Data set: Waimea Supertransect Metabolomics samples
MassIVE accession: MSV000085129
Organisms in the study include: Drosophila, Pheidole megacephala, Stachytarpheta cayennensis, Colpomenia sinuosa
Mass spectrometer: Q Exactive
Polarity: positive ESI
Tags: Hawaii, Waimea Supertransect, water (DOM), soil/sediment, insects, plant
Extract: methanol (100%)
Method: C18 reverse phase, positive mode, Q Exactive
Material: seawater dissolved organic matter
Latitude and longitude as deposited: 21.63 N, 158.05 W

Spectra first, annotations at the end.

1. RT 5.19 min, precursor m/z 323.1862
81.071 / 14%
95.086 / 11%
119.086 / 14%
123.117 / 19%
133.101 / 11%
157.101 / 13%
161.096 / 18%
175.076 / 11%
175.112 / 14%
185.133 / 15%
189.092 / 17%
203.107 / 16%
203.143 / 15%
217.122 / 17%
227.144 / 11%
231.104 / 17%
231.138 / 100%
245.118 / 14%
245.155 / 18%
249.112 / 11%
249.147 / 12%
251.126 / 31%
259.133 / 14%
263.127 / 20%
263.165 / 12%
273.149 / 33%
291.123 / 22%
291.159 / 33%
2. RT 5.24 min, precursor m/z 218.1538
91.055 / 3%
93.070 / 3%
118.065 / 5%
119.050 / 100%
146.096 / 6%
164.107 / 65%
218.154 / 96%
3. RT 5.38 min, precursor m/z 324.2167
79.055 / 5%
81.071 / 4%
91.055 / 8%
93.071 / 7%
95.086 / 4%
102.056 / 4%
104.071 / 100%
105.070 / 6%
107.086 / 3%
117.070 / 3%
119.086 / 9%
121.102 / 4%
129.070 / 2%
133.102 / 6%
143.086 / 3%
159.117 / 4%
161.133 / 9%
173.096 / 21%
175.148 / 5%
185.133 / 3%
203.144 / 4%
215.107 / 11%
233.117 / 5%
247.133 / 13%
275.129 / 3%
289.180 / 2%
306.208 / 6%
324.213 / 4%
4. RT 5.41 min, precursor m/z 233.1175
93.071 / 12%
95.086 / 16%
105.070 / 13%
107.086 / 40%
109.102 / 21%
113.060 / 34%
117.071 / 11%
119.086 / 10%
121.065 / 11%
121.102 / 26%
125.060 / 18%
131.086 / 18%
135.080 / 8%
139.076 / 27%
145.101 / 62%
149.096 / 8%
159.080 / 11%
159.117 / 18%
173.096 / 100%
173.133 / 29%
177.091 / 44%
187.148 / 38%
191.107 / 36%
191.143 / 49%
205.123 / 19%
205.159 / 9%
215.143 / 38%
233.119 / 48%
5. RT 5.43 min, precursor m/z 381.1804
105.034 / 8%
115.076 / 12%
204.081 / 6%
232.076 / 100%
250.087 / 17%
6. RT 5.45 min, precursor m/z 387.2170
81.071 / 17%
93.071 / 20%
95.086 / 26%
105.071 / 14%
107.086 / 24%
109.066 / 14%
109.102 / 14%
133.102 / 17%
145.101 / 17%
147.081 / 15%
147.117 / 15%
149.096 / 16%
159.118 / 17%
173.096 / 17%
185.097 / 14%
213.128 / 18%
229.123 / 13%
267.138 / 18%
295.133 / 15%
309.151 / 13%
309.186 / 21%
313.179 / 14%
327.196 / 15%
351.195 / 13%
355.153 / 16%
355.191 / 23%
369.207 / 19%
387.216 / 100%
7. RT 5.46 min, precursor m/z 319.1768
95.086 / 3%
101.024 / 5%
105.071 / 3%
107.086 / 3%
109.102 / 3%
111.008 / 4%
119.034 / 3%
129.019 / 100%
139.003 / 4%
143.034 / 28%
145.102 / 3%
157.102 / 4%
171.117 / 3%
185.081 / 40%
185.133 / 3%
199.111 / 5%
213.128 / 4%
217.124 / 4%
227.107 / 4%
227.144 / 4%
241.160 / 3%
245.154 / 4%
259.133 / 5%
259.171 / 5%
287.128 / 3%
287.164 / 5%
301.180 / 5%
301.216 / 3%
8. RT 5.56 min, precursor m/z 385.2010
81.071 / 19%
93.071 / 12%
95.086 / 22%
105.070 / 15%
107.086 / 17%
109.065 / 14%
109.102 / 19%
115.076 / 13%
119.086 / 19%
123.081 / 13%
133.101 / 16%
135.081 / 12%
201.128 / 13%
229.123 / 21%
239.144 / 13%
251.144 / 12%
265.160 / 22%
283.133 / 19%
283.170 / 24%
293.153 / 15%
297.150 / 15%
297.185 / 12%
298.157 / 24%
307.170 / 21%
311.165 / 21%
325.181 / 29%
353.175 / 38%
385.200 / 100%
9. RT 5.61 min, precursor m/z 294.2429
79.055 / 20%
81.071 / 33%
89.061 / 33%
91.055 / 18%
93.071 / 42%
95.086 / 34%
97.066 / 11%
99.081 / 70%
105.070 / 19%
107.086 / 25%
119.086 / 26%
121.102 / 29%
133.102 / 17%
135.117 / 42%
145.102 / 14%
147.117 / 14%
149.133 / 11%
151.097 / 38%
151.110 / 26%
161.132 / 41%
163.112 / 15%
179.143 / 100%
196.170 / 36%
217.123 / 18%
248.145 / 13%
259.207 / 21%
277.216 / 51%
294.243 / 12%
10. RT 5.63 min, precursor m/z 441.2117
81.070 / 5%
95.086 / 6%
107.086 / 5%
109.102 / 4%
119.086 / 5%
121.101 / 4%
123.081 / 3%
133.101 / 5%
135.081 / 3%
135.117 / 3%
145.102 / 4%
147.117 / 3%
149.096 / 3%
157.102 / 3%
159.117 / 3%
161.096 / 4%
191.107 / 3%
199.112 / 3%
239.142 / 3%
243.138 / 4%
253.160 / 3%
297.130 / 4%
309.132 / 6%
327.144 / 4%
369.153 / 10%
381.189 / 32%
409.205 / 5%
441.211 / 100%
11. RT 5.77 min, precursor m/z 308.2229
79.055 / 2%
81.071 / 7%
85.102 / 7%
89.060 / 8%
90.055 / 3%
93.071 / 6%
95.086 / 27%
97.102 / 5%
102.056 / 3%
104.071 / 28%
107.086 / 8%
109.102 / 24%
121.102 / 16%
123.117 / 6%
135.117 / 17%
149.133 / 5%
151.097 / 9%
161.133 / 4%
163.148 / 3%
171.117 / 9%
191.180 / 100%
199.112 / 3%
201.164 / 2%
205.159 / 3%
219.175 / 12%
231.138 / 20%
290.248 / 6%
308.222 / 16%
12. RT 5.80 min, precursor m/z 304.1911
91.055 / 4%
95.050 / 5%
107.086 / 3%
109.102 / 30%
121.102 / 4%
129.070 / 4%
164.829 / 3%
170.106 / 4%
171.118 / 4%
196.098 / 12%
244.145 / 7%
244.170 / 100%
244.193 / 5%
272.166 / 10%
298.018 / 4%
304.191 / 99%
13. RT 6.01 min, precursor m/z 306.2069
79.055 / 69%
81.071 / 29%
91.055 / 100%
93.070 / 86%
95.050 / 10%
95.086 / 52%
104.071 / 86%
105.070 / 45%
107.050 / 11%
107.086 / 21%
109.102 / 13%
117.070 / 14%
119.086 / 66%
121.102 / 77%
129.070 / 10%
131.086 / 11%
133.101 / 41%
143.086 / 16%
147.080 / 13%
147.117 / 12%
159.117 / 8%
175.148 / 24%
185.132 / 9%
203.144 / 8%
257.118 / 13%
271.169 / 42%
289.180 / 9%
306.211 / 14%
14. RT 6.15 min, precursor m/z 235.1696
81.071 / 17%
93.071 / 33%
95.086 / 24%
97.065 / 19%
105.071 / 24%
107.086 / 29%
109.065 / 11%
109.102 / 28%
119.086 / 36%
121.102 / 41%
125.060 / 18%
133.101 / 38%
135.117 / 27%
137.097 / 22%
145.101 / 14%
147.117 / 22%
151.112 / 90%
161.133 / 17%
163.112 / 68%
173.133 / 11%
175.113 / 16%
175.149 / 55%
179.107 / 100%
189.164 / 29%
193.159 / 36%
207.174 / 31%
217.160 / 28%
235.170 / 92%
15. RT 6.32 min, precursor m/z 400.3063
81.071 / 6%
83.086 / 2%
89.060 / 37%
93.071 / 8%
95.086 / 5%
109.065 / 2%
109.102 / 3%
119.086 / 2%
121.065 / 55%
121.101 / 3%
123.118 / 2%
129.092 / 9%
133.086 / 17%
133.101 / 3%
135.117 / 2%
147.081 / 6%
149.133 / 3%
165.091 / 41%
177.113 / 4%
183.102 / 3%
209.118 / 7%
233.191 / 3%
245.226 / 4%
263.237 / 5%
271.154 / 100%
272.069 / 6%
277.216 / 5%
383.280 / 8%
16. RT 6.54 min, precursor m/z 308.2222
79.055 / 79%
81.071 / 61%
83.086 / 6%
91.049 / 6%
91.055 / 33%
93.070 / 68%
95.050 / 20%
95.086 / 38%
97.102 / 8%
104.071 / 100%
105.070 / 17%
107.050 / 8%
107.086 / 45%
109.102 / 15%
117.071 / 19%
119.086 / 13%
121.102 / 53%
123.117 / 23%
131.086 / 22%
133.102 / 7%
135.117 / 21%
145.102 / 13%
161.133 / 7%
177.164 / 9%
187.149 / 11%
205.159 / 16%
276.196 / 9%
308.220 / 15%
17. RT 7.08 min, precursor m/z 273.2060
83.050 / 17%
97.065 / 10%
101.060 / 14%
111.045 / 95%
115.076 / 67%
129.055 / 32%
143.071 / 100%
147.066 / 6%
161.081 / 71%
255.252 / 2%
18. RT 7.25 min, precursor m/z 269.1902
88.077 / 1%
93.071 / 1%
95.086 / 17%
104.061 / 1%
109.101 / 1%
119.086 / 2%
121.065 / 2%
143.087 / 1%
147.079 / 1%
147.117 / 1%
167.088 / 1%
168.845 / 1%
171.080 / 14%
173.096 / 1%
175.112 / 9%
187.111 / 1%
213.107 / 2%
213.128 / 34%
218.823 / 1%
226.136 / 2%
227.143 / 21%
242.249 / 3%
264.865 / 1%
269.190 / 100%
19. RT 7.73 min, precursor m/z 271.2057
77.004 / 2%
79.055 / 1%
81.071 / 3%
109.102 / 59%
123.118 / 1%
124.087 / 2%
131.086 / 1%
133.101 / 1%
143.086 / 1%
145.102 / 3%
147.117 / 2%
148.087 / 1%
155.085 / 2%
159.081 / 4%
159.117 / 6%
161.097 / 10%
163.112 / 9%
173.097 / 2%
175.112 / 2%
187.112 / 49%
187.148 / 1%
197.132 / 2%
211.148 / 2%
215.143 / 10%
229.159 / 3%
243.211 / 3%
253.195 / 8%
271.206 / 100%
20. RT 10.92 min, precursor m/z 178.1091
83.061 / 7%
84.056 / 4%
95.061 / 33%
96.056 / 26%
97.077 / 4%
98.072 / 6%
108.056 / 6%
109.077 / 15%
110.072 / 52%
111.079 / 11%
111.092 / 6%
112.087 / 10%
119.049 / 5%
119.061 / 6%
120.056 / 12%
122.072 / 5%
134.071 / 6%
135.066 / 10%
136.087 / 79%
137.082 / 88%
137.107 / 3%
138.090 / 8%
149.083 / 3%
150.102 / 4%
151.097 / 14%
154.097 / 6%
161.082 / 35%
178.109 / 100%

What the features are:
1 (323.1862): The ion is C18H27O5+. Confidence 0.99.
Peak formulas, by exact mass: 81.071: C6H9+; 95.086: C7H11+; 119.086: C9H11+; 123.117: C9H15+; 133.101: C10H13+ loss of C8H14O5; 157.101: C12H13+ loss of C6H14O5; 161.096: C11H13O+ loss of C7H14O4; 175.076: C11H11O2+ loss of C7H16O3; 175.112: C12H15O+ loss of C6H12O4; 185.133: C14H17+ loss of C4H10O5; 189.092: C12H13O2+ loss of C6H14O3; 203.107: C13H15O2+ loss of C5H12O3; 203.143: C14H19O+ loss of C4H8O4; 217.122: C14H17O2+ loss of C4H10O3; 227.144: C16H19O+ loss of C2H8O4; 231.138: C15H19O2+ loss of C3H8O3; 245.118: C15H17O3+ loss of C3H10O2; 245.155: C16H21O2+ loss of C2H6O3; 249.112: C14H17O4+ loss of C4H10O; 259.133: C16H19O3+ loss of C2H8O2; 263.165: C16H23O3+ loss of C2H4O2; 273.149: C17H21O3+ loss of CH6O2; 291.159: C17H23O4+ loss of CH4O
2 (218.1538): C14H20NO+; most likely C14H19NO as [M+H]+. No structure assigned. Class: Benzene and substituted derivatives. Confidence 0.98.
Peak formulas, by exact mass: 118.065: C8H8N+ loss of C6H12O; 119.050: C8H7O+ loss of C6H13N; 146.096: C10H12N+ loss of C4H8O; 164.107: C10H14NO+ loss of C4H6; 218.154: C14H20NO+ (precursor)
3 (324.2167): The ion is C18H30NO4+.
Peak formulas, by exact mass: 79.055: C6H7+; 91.055: C7H7+; 93.071: C7H9+; 102.056: C4H8NO2+; 104.071: C4H10NO2+; 105.070: C8H9+; 119.086: C9H11+; 133.102: C10H13+ loss of C8H17NO4; 159.117: C12H15+ loss of C6H15NO4; 161.133: C12H17+ loss of C6H13NO4; 173.096: C12H13O+ loss of C6H17NO3; 175.148: C13H19+ loss of C5H11NO4; 203.144: C14H19O+ loss of C4H11NO3; 247.133: C15H19O3+ loss of C3H11NO; 306.208: C18H28NO3+ loss of H2O
4 (233.1175): The ion is C14H17O3+. Confidence 1.00.
Peak formulas, by exact mass: 93.071: C7H9+ loss of C7H8O3; 95.086: C7H11+ loss of C7H6O3; 105.070: C8H9+ loss of C6H8O3; 107.086: C8H11+ loss of C6H6O3; 109.102: C8H13+ loss of C6H4O3; 113.060: C6H9O2+ loss of C8H8O; 117.071: C9H9+ loss of C5H8O3; 119.086: C9H11+ loss of C5H6O3; 121.065: C8H9O+ loss of C6H8O2; 121.102: C9H13+ loss of C5H4O3; 125.060: C7H9O2+ loss of C7H8O; 131.086: C10H11+ loss of C4H6O3; 135.080: C9H11O+ loss of C5H6O2; 139.076: C8H11O2+ loss of C6H6O; 145.101: C11H13+ loss of C3H4O3; 149.096: C10H13O+ loss of C4H4O2; 159.080: C11H11O+ loss of C3H6O2; 159.117: C12H15+ loss of C2H2O3; 173.096: C12H13O+ loss of C2H4O2; 177.091: C11H13O2+ loss of C3H4O; 191.107: C12H15O2+ loss of C2H2O; 205.123: C13H17O2+ loss of CO; 233.119: C14H17O3+ (precursor)
5 (381.1804): C22H25N2O4+; most likely C22H21NO4 as [M+NH4]+. No structure assigned. Class: Benzene and substituted derivatives. Confidence 0.99.
Structure candidates for C22H21NO4 [M+NH4]+, most likely first: 0.35 CCC(COC(=O)C(C#N)=C(c1ccccc1)c1ccccc1)CC(=O)O; 0.13 N#CC(C(=O)OCCCCCC(=O)O)=C(c1ccccc1)c1ccccc1 (in silico); 0.52 other
Peak formulas, by exact mass: 105.034: C7H5O+; 115.076: C6H11O2+; 204.081: C15H10N+ loss of C7H15NO4; 232.076: C16H10NO+ loss of C6H15NO3; 250.087: C16H12NO2+ loss of C6H13NO2
6 (387.2170): The ion is C23H31O5+. Confidence 0.95.
Peak formulas, by exact mass: 81.071: C6H9+; 93.071: C7H9+; 95.086: C7H11+; 105.071: C8H9+; 107.086: C8H11+; 109.066: C7H9O+; 109.102: C8H13+; 133.102: C10H13+; 145.101: C11H13+; 147.081: C10H11O+; 147.117: C11H15+; 149.096: C10H13O+; 159.118: C12H15+; 173.096: C12H13O+; 185.097: C13H13O+; 213.128: C15H17O+ loss of C8H14O4; 229.123: C15H17O2+ loss of C8H14O3; 267.138: C18H19O2+ loss of C5H12O3; 309.151: C20H21O3+ loss of C3H10O2; 309.186: C21H25O2+ loss of C2H6O3; 327.196: C21H27O3+ loss of C2H4O2; 351.195: C23H27O3+ loss of 2 H2O; 355.191: C22H27O4+ loss of CH4O; 369.207: C23H29O4+ loss of H2O; 387.216: C23H31O5+ (precursor)
7 (319.1768): C15H27O7+; most likely C15H26O7 as [M+H]+. No structure assigned. Class: Carboxylic acids and derivatives.
Structure candidates for C15H26O7 [M+H]+, most likely first: 0.12 CCCCOC(=O)CC(O)(CC(=O)OCCCC)C(=O)OC (in silico); 0.07 CCCCOC(=O)CC(O)(CC(=O)OC)C(=O)OCCCC (in silico); 0.03 CCCCOC(CC(=O)OC)(CC(=O)OCCC)C(=O)OC; 0.78 other
Peak formulas, by exact mass: 101.024: C4H5O3+; 111.008: C5H3O3+; 129.019: C5H5O4+ loss of C10H22O3; 143.034: C6H7O4+ loss of C9H20O3; 157.102: C12H13+ loss of C3H14O7; 185.081: C9H13O4+ loss of C6H14O3; 199.111: C14H15O+ loss of CH12O6
8 (385.2010): The ion is C23H29O5+. Confidence 0.98.
Peak formulas, by exact mass: 81.071: C6H9+; 93.071: C7H9+; 95.086: C7H11+; 105.070: C8H9+; 107.086: C8H11+; 109.065: C7H9O+; 109.102: C8H13+; 115.076: C6H11O2+; 119.086: C9H11+; 123.081: C8H11O+; 133.101: C10H13+; 135.081: C9H11O+; 201.128: C14H17O+ loss of C9H12O4; 229.123: C15H17O2+ loss of C8H12O3; 239.144: C17H19O+ loss of C6H10O4; 251.144: C18H19O+ loss of C5H10O4; 265.160: C19H21O+ loss of C4H8O4; 283.133: C18H19O3+ loss of C5H10O2; 283.170: C19H23O2+ loss of C4H6O3; 293.153: C20H21O2+ loss of C3H8O3; 297.150: C19H21O3+ loss of C4H8O2; 297.185: C20H25O2+ loss of C3H4O3; 298.157: C19H22O3+•; 307.170: C21H23O2+ loss of C2H6O3; 311.165: C20H23O3+ loss of C3H6O2; 325.181: C21H25O3+ loss of C2H4O2; 353.175: C22H25O4+ loss of CH4O; 385.200: C23H29O5+ (precursor)
9 (294.2429): The ion is C18H32NO2+. Confidence 0.99.
Peak formulas, by exact mass: 79.055: C6H7+; 81.071: C6H9+; 91.055: C7H7+; 93.071: C7H9+; 95.086: C7H11+ loss of C11H21NO2; 97.066: C6H9O+ loss of C12H23NO; 99.081: C6H11O+ loss of C12H21NO; 105.070: C8H9+ loss of C10H23NO2; 107.086: C8H11+ loss of C10H21NO2; 119.086: C9H11+ loss of C9H21NO2; 121.102: C9H13+ loss of C9H19NO2; 133.102: C10H13+ loss of C8H19NO2; 135.117: C10H15+ loss of C8H17NO2; 145.102: C11H13+ loss of C7H19NO2; 147.117: C11H15+ loss of C7H17NO2; 149.133: C11H17+ loss of C7H15NO2; 161.132: C12H17+ loss of C6H15NO2; 163.112: C11H15O+ loss of C7H17NO; 179.143: C12H19O+ loss of C6H13NO; 196.170: C12H22NO+ loss of C6H10O; 259.207: C18H27O+ loss of H2O + NH3; 277.216: C18H29O2+ loss of NH3; 294.243: C18H32NO2+ (precursor)
10 (441.2117): C20H34NaO9+; most likely C20H34O9 as [M+Na]+. No structure assigned. Confidence 0.92.
Peak formulas, by exact mass: 81.070: C6H9+; 95.086: C7H11+; 107.086: C8H11+; 109.102: C8H13+; 119.086: C9H11+; 121.101: C9H13+; 123.081: C8H11O+; 133.101: C10H13+; 135.081: C9H11O+; 135.117: C10H15+; 145.102: C11H13+; 147.117: C11H15+; 149.096: C10H13O+; 157.102: C12H13+; 159.117: C12H15+; 161.096: C11H13O+; 191.107: C12H15O2+; 199.112: C14H15O+; 243.138: C14H20NaO2+ loss of C6H14O7; 253.160: C18H21O+ loss of C2H13NaO8; 309.132: C14H22NaO6+ loss of C6H12O3; 369.153: C16H26NaO8+ loss of C4H8O; 381.189: C18H30NaO7+ loss of C2H4O2; 441.211: C20H34NaO9+ (precursor)
11 (308.2229): The ion is C18H30NO3+. Confidence 0.99.
Peak formulas, by exact mass: 81.071: C6H9+; 85.102: C6H13+; 93.071: C7H9+; 95.086: C7H11+; 97.102: C7H13+; 104.071: C4H10NO2+; 107.086: C8H11+; 109.102: C8H13+ loss of C10H17NO3; 121.102: C9H13+ loss of C9H17NO3; 123.117: C9H15+ loss of C9H15NO3; 135.117: C10H15+ loss of C8H15NO3; 149.133: C11H17+ loss of C7H13NO3; 191.180: C14H23+ loss of C4H7NO3; 219.175: C15H23O+ loss of C3H7NO2; 231.138: C15H19O2+ loss of C3H11NO; 308.222: C18H30NO3+ (precursor)
12 (304.1911): The ion is C18H26NO3+. Confidence 0.99.
Peak formulas, by exact mass: 91.055: C7H7+; 95.050: C6H7O+; 109.102: C8H13+ loss of C10H13NO3; 196.098: C10H14NO3+ loss of C8H12; 244.170: C16H22NO+ loss of C2H4O2; 272.166: C17H22NO2+ loss of CH4O; 304.191: C18H26NO3+ (precursor)
13 (306.2069): The ion is C18H28NO3+.
Peak formulas, by exact mass: 79.055: C6H7+; 81.071: C6H9+; 91.055: C7H7+; 93.070: C7H9+; 95.050: C6H7O+; 95.086: C7H11+; 104.071: C4H10NO2+; 105.070: C8H9+; 107.050: C7H7O+ loss of C11H21NO2; 107.086: C8H11+ loss of C10H17NO3; 109.102: C8H13+ loss of C10H15NO3; 117.070: C9H9+ loss of C9H19NO3; 119.086: C9H11+ loss of C9H17NO3; 121.102: C9H13+ loss of C9H15NO3; 129.070: C10H9+ loss of C8H19NO3; 131.086: C10H11+ loss of C8H17NO3; 133.101: C10H13+ loss of C8H15NO3; 143.086: C11H11+ loss of C7H17NO3; 147.080: C10H11O+ loss of C8H17NO2; 147.117: C11H15+ loss of C7H13NO3; 159.117: C12H15+ loss of C6H13NO3; 175.148: C13H19+ loss of C5H9NO3; 185.132: C14H17+ loss of C4H11NO3; 203.144: C14H19O+ loss of C4H9NO2; 271.169: C18H23O2+ loss of H2O + NH3; 289.180: C18H25O3+ loss of NH3; 306.211: C18H28NO3+ (precursor)
14 (235.1696): The ion is C15H23O2+. Class: Prenol lipids. Confidence 1.00.
Peak formulas, by exact mass: 81.071: C6H9+ loss of C9H14O2; 93.071: C7H9+ loss of C8H14O2; 95.086: C7H11+ loss of C8H12O2; 97.065: C6H9O+ loss of C9H14O; 105.071: C8H9+ loss of C7H14O2; 107.086: C8H11+ loss of C7H12O2; 109.065: C7H9O+ loss of C8H14O; 109.102: C8H13+ loss of C7H10O2; 119.086: C9H11+ loss of C6H12O2; 121.102: C9H13+ loss of C6H10O2; 125.060: C7H9O2+ loss of C8H14; 133.101: C10H13+ loss of C5H10O2; 135.117: C10H15+ loss of C5H8O2; 137.097: C9H13O+ loss of C6H10O; 145.101: C11H13+ loss of C4H10O2; 147.117: C11H15+ loss of C4H8O2; 151.112: C10H15O+ loss of C5H8O; 161.133: C12H17+ loss of C3H6O2; 163.112: C11H15O+ loss of C4H8O; 173.133: C13H17+ loss of C2H6O2; 175.113: C12H15O+ loss of C3H8O; 175.149: C13H19+ loss of C2H4O2; 179.107: C11H15O2+ loss of C4H8; 189.164: C14H21+ loss of CH2O2; 193.159: C13H21O+ loss of C2H2O; 207.174: C14H23O+ loss of CO; 217.160: C15H21O+ loss of H2O; 235.170: C15H23O2+ (precursor)
15 (400.3063): The ion is C22H42NO5+. Class: Benzene and substituted derivatives.
Peak formulas, by exact mass: 81.071: C6H9+; 93.071: C7H9+; 95.086: C7H11+; 121.065: C8H9O+; 129.092: C7H13O2+; 147.081: C10H11O+; 165.091: C10H13O2+; 209.118: C12H17O3+ loss of C10H25NO2; 263.237: C18H31O+ loss of C4H11NO4; 271.154: C14H23O5+ loss of C8H19N; 383.280: C22H39O5+ loss of NH3
16 (308.2222): Level 3: related to FA 14:3 amide of alanine, with +CH2 (+14.0157 Da). (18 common, 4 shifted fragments) Formula C18H29NO3, [M+H]+. The formula is firmer than the structure.
Peak formulas, by exact mass: 79.055: C6H7+; 81.071: C6H9+; 83.086: C6H11+; 91.055: C7H7+; 93.070: C7H9+; 95.086: C7H11+; 97.102: C7H13+; 104.071: C4H10NO2+; 105.070: C8H9+; 107.086: C8H11+; 109.102: C8H13+ loss of C10H17NO3; 117.071: C9H9+ loss of C9H21NO3; 119.086: C9H11+ loss of C9H19NO3; 121.102: C9H13+ loss of C9H17NO3; 123.117: C9H15+ loss of C9H15NO3; 131.086: C10H11+ loss of C8H19NO3; 133.102: C10H13+ loss of C8H17NO3; 135.117: C10H15+ loss of C8H15NO3; 145.102: C11H13+ loss of C7H17NO3; 161.133: C12H17+ loss of C6H13NO3; 177.164: C13H21+ loss of C5H9NO3; 187.149: C14H19+ loss of C4H11NO3; 205.159: C14H21O+ loss of C4H9NO2; 276.196: C17H26NO2+ loss of CH4O; 308.220: C18H30NO3+ (precursor)
17 (273.2060): C15H29O4+; most likely C15H28O4 as [M+H]+. No structure assigned. Class: Fatty Acyls.
Peak formulas, by exact mass: 83.050: C5H7O+ loss of C10H22O3; 97.065: C6H9O+ loss of C9H20O3; 101.060: C5H9O2+ loss of C10H20O2; 111.045: C6H7O2+ loss of C9H22O2; 115.076: C6H11O2+ loss of C9H18O2; 129.055: C6H9O3+ loss of C9H20O; 143.071: C7H11O3+ loss of C8H18O; 147.066: C6H11O4+ loss of C9H18; 161.081: C7H13O4+ loss of C8H16
18 (269.1902): The ion is C19H25O+.
Peak formulas, by exact mass: 95.086: C7H11+ loss of C12H14O; 119.086: C9H11+ loss of C10H14O; 121.065: C8H9O+ loss of C11H16; 171.080: C12H11O+ loss of C7H14; 175.112: C12H15O+ loss of C7H10; 187.111: C13H15O+ loss of C6H10; 213.128: C15H17O+ loss of C4H8; 227.143: C16H19O+ loss of C3H6; 269.190: C19H25O+ (precursor)
19 (271.2057): The ion is C19H27O+. Confidence 1.00.
Peak formulas, by exact mass: 81.071: C6H9+ loss of C13H18O; 109.102: C8H13+ loss of C11H14O; 145.102: C11H13+ loss of C8H14O; 159.081: C11H11O+ loss of C8H16; 159.117: C12H15+ loss of C7H12O; 161.097: C11H13O+ loss of C8H14; 163.112: C11H15O+ loss of C8H12; 187.112: C13H15O+ loss of C6H12; 215.143: C15H19O+ loss of C4H8; 229.159: C16H21O+ loss of C3H6; 243.211: C18H27+ loss of CO; 253.195: C19H25+ loss of H2O; 271.206: C19H27O+ (precursor)
20 (178.1091): The ion is C8H12N5+.
Peak formulas, by exact mass: 83.061: C4H7N2+ loss of C4H5N3; 84.056: C3H6N3+ loss of C5H6N2; 95.061: C5H7N2+ loss of C3H5N3; 96.056: C4H6N3+ loss of C4H6N2; 97.077: C5H9N2+ loss of C3H3N3; 98.072: C4H8N3+ loss of C4H4N2; 108.056: C5H6N3+ loss of C3H6N2; 109.077: C6H9N2+ loss of C2H3N3; 110.072: C5H8N3+ loss of C3H4N2; 111.092: C6H11N2+ loss of C2HN3; 112.087: C5H10N3+ loss of C3H2N2; 119.061: C7H7N2+ loss of CH5N3; 120.056: C6H6N3+ loss of C2H6N2; 122.072: C6H8N3+ loss of C2H4N2; 134.071: C7H8N3+ loss of CH4N2; 135.066: C6H7N4+ loss of C2H5N; 136.087: C7H10N3+ loss of CH2N2; 137.082: C6H9N4+ loss of C2H3N; 161.082: C8H9N4+ loss of NH3; 178.109: C8H12N5+ (precursor)
